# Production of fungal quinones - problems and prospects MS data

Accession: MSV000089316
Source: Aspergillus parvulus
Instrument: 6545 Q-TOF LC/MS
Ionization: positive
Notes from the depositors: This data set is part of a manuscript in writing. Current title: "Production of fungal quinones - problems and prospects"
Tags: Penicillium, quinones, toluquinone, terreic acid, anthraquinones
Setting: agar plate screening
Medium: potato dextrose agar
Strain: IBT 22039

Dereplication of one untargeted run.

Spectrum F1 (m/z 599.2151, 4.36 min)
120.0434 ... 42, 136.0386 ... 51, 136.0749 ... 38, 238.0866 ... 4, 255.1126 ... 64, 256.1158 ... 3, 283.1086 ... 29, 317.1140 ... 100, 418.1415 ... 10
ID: Unknown.

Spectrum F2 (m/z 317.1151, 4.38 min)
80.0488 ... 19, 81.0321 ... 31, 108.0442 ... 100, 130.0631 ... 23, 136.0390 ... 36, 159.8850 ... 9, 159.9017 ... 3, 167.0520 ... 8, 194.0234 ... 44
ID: Ion C16H17N2O5+, likely [M+H]+ of C16H16N2O5; structure open.
Peak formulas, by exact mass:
80.0488 = C5H6N+
81.0321 = C5H5O+
108.0442 = C6H6NO+
136.0390 = C7H6NO2+

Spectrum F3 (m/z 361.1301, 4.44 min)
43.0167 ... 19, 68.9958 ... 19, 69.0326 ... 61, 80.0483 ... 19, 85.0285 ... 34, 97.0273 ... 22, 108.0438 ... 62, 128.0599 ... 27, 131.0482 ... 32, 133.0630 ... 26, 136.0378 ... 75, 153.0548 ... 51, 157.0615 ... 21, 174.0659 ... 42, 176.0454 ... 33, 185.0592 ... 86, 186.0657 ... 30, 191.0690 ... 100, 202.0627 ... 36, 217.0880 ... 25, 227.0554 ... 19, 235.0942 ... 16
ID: Ion formula C19H21O7+; adduct and structure open.
Peak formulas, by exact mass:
43.0167 = C2H3O+
68.9958 = C3HO2+
69.0326 = C4H5O+
85.0285 = C4H5O2+
97.0273 = C5H5O2+
131.0482 = C9H7O+
133.0630 = C9H9O+
174.0659 = C11H10O2+•
176.0454 = C10H8O3+•
185.0592 = C12H9O2+
186.0657 = C12H10O2+•
191.0690 = C11H11O3+
235.0942 = C13H15O4+

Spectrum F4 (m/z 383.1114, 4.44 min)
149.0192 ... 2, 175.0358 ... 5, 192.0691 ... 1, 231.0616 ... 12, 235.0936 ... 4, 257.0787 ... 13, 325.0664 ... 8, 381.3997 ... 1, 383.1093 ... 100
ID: Ion formula C19H20NaO7+; adduct and structure open. This ion alone may not settle the call.
Peak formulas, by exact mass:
149.0192 = C6H6NaO3+
175.0358 = C8H8NaO3+
231.0616 = C11H12NaO4+
257.0787 = C15H13O4+
383.1093 = C19H20NaO7+ precursor

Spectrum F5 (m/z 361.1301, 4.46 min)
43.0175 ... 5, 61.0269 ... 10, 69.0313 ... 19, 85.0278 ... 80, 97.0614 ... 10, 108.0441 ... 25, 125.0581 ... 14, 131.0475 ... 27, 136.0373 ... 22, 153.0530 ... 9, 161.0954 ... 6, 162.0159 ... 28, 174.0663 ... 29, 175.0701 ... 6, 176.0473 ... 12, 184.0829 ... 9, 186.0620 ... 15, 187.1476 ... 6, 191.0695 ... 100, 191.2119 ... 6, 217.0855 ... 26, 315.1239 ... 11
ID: Ion formula C19H21O7+; adduct and structure open.
Peak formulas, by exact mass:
43.0175 = C2H3O+
85.0278 = C4H5O2+
125.0581 = C7H9O2+
131.0475 = C9H7O+
153.0530 = C8H9O3+
161.0954 = C11H13O+
174.0663 = C11H10O2+•
191.0695 = C11H11O3+
217.0855 = C13H13O3+

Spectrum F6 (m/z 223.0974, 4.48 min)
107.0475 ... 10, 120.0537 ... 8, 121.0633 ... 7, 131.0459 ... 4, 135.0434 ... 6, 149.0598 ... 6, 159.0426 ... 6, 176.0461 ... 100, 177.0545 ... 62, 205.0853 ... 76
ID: Ion C12H15O4+, likely [M+H]+ of C12H14O4; structure open.
Peak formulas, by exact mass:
107.0475 = C7H7O+
121.0633 = C8H9O+
135.0434 = C8H7O2+ (loss of C4H8O2)
159.0426 = C10H7O2+ (loss of C2H8O2)
176.0461 = C10H8O3+•
205.0853 = C12H13O3+ (loss of H2O)

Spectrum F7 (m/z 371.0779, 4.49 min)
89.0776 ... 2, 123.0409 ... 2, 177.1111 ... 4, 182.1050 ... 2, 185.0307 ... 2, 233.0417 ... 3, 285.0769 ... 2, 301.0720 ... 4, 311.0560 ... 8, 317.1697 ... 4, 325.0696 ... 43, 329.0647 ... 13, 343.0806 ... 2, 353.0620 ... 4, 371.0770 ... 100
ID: No annotation.

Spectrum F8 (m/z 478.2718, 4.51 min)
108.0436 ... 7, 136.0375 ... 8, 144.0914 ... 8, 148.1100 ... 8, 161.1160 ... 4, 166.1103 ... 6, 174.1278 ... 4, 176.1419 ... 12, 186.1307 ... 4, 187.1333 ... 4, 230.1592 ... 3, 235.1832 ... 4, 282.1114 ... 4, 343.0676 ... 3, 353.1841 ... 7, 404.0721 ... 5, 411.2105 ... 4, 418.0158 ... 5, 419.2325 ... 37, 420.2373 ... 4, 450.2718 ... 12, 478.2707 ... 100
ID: Unknown.

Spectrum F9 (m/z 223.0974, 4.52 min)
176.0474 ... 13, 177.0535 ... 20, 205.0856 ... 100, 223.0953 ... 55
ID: Ion C12H15O4+, likely [M+H]+ of C12H14O4; structure open.
Peak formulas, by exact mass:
177.0535 = C10H9O3+ (loss of C2H6O)
205.0856 = C12H13O3+ (loss of H2O)
223.0953 = C12H15O4+ precursor

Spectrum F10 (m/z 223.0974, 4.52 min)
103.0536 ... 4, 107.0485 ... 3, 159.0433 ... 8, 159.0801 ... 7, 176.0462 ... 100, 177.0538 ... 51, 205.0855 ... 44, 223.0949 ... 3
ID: Ion C12H15O4+, likely [M+H]+ of C12H14O4; structure open.
Peak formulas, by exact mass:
103.0536 = C8H7+
159.0433 = C10H7O2+ (loss of C2H8O2)
159.0801 = C11H11O+ (loss of CH2O2 + H2O)
176.0462 = C10H8O3+•
177.0538 = C10H9O3+ (loss of C2H6O)
205.0855 = C12H13O3+ (loss of H2O)
223.0949 = C12H15O4+ precursor

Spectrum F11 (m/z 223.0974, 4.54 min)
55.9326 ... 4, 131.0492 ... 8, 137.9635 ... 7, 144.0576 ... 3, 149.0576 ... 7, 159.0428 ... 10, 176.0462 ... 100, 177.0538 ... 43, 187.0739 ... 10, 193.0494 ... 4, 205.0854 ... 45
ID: Ion C12H15O4+, likely [M+H]+ of C12H14O4; structure open.
Peak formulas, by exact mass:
149.0576 = C9H9O2+ (loss of C3H6O2)
159.0428 = C10H7O2+ (loss of C2H8O2)
176.0462 = C10H8O3+•
177.0538 = C10H9O3+ (loss of C2H6O)
187.0739 = C12H11O2+ (loss of 2 H2O)
205.0854 = C12H13O3+ (loss of H2O)

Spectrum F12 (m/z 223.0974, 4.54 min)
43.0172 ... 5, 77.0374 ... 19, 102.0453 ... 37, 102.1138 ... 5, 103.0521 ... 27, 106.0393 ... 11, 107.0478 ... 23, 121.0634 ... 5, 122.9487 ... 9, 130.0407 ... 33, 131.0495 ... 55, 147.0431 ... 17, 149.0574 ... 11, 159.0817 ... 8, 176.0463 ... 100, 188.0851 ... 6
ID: Ion C12H15O4+, likely [M+H]+ of C12H14O4; structure open.
Peak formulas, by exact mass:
43.0172 = C2H3O+
77.0374 = C6H5+
102.0453 = C8H6+•
107.0478 = C7H7O+
121.0634 = C8H9O+
130.0407 = C9H6O+•
147.0431 = C9H7O2+ (loss of C3H8O2)
176.0463 = C10H8O3+•

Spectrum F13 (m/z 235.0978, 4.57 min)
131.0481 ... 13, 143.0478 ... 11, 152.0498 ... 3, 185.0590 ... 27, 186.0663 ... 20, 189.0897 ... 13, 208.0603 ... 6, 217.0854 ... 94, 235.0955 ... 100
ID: Ion formula C13H15O4+; adduct and structure open.
Peak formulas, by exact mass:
131.0481 = C9H7O+
143.0478 = C10H7O+ (loss of C3H8O3)
185.0590 = C12H9O2+ (loss of CH6O2)
186.0663 = C12H10O2+•
189.0897 = C12H13O2+ (loss of CH2O2)
217.0854 = C13H13O3+ (loss of H2O)
235.0955 = C13H15O4+ precursor

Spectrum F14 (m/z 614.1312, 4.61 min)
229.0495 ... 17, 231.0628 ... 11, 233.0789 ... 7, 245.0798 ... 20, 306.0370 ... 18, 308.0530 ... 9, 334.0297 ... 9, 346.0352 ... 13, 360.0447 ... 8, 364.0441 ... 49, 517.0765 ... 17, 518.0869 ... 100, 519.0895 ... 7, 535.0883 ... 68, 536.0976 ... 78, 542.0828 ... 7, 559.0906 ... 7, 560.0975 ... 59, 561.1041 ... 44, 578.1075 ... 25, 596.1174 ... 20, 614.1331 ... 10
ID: Not annotated.

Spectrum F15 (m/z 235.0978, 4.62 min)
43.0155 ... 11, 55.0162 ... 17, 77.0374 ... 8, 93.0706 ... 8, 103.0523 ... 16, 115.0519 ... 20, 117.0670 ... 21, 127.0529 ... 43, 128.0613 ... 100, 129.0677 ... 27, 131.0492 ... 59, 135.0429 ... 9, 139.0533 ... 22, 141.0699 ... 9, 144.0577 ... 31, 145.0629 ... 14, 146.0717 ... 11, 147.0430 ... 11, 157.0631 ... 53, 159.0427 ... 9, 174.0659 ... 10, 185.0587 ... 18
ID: Ion C13H15O4+, likely [M+H]+ of C13H14O4; structure open.
Peak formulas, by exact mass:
77.0374 = C6H5+
127.0529 = C10H7+
128.0613 = C10H8+•
131.0492 = C9H7O+
135.0429 = C8H7O2+
139.0533 = C11H7+ (loss of C2H8O4)
141.0699 = C11H9+ (loss of C2H6O4)
146.0717 = C10H10O+•
147.0430 = C9H7O2+ (loss of C4H8O2)
157.0631 = C11H9O+ (loss of C2H6O3)
159.0427 = C10H7O2+ (loss of C3H8O2)
185.0587 = C12H9O2+ (loss of CH6O2)

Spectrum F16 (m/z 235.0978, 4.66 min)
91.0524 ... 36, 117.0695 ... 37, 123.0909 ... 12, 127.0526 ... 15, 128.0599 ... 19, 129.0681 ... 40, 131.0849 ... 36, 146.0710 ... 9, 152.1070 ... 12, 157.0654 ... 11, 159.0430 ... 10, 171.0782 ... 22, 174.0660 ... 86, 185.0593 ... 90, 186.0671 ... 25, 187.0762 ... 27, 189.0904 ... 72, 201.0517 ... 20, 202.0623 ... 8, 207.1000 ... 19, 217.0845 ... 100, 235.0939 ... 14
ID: Ion formula C13H15O4+; adduct and structure open.
Peak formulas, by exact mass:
117.0695 = C9H9+
127.0526 = C10H7+
129.0681 = C10H9+
131.0849 = C10H11+
159.0430 = C10H7O2+ (loss of C3H8O2)
171.0782 = C12H11O+ (loss of CH2O2 + H2O)
174.0660 = C11H10O2+•
185.0593 = C12H9O2+ (loss of CH6O2)
186.0671 = C12H10O2+•
189.0904 = C12H13O2+ (loss of CH2O2)
207.1000 = C12H15O3+ (loss of CO)
217.0845 = C13H13O3+ (loss of H2O)
235.0939 = C13H15O4+ precursor

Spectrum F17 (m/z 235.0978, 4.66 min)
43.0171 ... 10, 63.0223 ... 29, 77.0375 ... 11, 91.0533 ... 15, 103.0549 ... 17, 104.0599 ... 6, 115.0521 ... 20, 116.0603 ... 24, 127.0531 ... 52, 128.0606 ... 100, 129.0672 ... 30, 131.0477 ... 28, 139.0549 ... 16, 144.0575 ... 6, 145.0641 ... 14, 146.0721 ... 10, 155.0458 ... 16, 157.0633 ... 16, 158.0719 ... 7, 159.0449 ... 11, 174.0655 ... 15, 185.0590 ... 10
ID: Ion C13H15O4+, likely [M+H]+ of C13H14O4; structure open.
Peak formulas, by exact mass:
43.0171 = C2H3O+
63.0223 = C5H3+
77.0375 = C6H5+
91.0533 = C7H7+
116.0603 = C9H8+•
127.0531 = C10H7+
128.0606 = C10H8+•
131.0477 = C9H7O+
145.0641 = C10H9O+ (loss of C3H6O3)
157.0633 = C11H9O+ (loss of C2H6O3)
174.0655 = C11H10O2+•
185.0590 = C12H9O2+ (loss of CH6O2)

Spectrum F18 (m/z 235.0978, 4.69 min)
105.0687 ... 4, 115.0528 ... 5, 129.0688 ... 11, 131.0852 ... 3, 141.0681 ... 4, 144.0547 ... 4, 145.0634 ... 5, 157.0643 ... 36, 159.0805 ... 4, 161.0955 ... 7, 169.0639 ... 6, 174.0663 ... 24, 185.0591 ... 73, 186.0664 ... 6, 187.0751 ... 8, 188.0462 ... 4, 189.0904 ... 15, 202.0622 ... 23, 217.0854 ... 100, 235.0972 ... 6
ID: Ion C13H15O4+, likely [M+H]+ of C13H14O4; structure open.
Peak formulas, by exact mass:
105.0687 = C8H9+
115.0528 = C9H7+
129.0688 = C10H9+
145.0634 = C10H9O+ (loss of C3H6O3)
157.0643 = C11H9O+ (loss of C2H6O3)
161.0955 = C11H13O+ (loss of C2H2O3)
169.0639 = C12H9O+ (loss of CH6O3)
174.0663 = C11H10O2+•
185.0591 = C12H9O2+ (loss of CH6O2)
187.0751 = C12H11O2+ (loss of CH4O2)
189.0904 = C12H13O2+ (loss of CH2O2)
202.0622 = C12H10O3+•
217.0854 = C13H13O3+ (loss of H2O)
235.0972 = C13H15O4+ precursor

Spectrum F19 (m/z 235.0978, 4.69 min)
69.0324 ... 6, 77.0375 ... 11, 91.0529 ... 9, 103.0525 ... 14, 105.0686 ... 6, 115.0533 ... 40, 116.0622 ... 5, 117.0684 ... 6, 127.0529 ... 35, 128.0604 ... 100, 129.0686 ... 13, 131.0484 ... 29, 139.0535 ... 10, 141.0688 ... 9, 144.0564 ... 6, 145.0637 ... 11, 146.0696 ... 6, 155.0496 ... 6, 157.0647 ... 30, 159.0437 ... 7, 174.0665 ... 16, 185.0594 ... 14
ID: Ion formula C13H15O4+; adduct and structure open.
Peak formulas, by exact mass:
69.0324 = C4H5O+
77.0375 = C6H5+
91.0529 = C7H7+
103.0525 = C8H7+
105.0686 = C8H9+
115.0533 = C9H7+
117.0684 = C9H9+
127.0529 = C10H7+
128.0604 = C10H8+•
129.0686 = C10H9+
131.0484 = C9H7O+
139.0535 = C11H7+ (loss of C2H8O4)
141.0688 = C11H9+ (loss of C2H6O4)
145.0637 = C10H9O+ (loss of C3H6O3)
159.0437 = C10H7O2+ (loss of C3H8O2)
174.0665 = C11H10O2+•
185.0594 = C12H9O2+ (loss of CH6O2)

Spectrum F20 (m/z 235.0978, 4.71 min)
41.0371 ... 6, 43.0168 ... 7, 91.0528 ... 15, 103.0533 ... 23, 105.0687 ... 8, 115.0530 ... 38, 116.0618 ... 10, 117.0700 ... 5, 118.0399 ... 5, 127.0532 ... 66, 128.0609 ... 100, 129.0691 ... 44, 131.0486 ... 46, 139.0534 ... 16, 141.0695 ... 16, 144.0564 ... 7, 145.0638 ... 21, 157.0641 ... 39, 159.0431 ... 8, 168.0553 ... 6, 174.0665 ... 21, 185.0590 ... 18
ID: Ion formula C13H15O4+; adduct and structure open.
Peak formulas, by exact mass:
43.0168 = C2H3O+
91.0528 = C7H7+
103.0533 = C8H7+
105.0687 = C8H9+
115.0530 = C9H7+
116.0618 = C9H8+•
117.0700 = C9H9+
127.0532 = C10H7+
128.0609 = C10H8+•
129.0691 = C10H9+
131.0486 = C9H7O+
139.0534 = C11H7+ (loss of C2H8O4)
141.0695 = C11H9+ (loss of C2H6O4)
145.0638 = C10H9O+ (loss of C3H6O3)
157.0641 = C11H9O+ (loss of C2H6O3)
159.0431 = C10H7O2+ (loss of C3H8O2)
174.0665 = C11H10O2+•
185.0590 = C12H9O2+ (loss of CH6O2)
